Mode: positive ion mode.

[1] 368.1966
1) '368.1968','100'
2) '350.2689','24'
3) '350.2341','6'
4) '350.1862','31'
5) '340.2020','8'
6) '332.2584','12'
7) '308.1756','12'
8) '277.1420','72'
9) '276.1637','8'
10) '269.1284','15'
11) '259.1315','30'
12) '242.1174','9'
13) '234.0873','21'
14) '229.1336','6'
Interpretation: The ion is C21H26N3O3+. Elutes at 3.7 min.
Annotated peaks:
- m/z 229.1336 C14H17N2O+
- m/z 234.0873 C11H12N3O3+
- m/z 242.1174 C15H16NO2+
- m/z 269.1284 C16H17N2O2+
- m/z 277.1420 C14H19N3O3+•
- m/z 308.1756 C19H22N3O+
- m/z 340.2020 C20H26N3O2+
- m/z 350.1862 C21H24N3O2+
- m/z 368.1968 C21H26N3O3+ (precursor)

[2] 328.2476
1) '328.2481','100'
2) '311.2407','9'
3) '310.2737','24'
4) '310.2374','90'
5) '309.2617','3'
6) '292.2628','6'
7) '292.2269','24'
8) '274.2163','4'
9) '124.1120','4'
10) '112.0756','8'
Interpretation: Likely formula C18H33NO4 ([M+H]+, ion C18H34NO4+). Elutes at 3.7 min.
Annotated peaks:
- m/z 112.0756 C6H10NO+
- m/z 124.1120 C8H14N+
- m/z 274.2163 C18H28NO+
- m/z 292.2269 C18H30NO2+
- m/z 310.2374 C18H32NO3+
- m/z 328.2481 C18H34NO4+ (precursor)

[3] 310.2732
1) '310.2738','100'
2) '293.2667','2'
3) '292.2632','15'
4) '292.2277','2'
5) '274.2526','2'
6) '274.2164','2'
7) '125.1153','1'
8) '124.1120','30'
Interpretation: The ion is C19H36NO2+. Elutes at 3.7 min.
Annotated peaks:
- m/z 124.1120 C8H14N+
- m/z 274.2526 C19H32N+
- m/z 292.2632 C19H34NO+
- m/z 310.2738 C19H36NO2+ (precursor)

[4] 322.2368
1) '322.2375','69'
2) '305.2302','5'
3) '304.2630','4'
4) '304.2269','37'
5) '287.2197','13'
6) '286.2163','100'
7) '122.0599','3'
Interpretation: Likely formula C19H31NO3 ([M+H]+, ion C19H32NO3+). Elutes at 3.8 min.
Annotated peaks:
- m/z 286.2163 C19H28NO+
- m/z 304.2269 C19H30NO2+
- m/z 322.2375 C19H32NO3+ (precursor)

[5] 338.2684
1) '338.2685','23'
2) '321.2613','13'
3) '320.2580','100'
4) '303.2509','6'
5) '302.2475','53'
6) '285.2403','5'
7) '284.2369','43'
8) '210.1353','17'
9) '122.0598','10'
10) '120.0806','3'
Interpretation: Likely formula C20H35NO3 ([M+H]+, ion C20H36NO3+). Elutes at 3.8 min.
Annotated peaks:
- m/z 122.0598 C7H8NO+
- m/z 284.2369 C20H30N+
- m/z 302.2475 C20H32NO+
- m/z 320.2580 C20H34NO2+
- m/z 338.2685 C20H36NO3+ (precursor)

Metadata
Organism or sample type: Streptomyces sp.
MS platform: Q Exactive
Run details: method: C18 reversed phase, positive mode DDA, Q Exactive; extract: methanol; medium: ISP-2 agar; time: 14 days; material: culture extract
Study: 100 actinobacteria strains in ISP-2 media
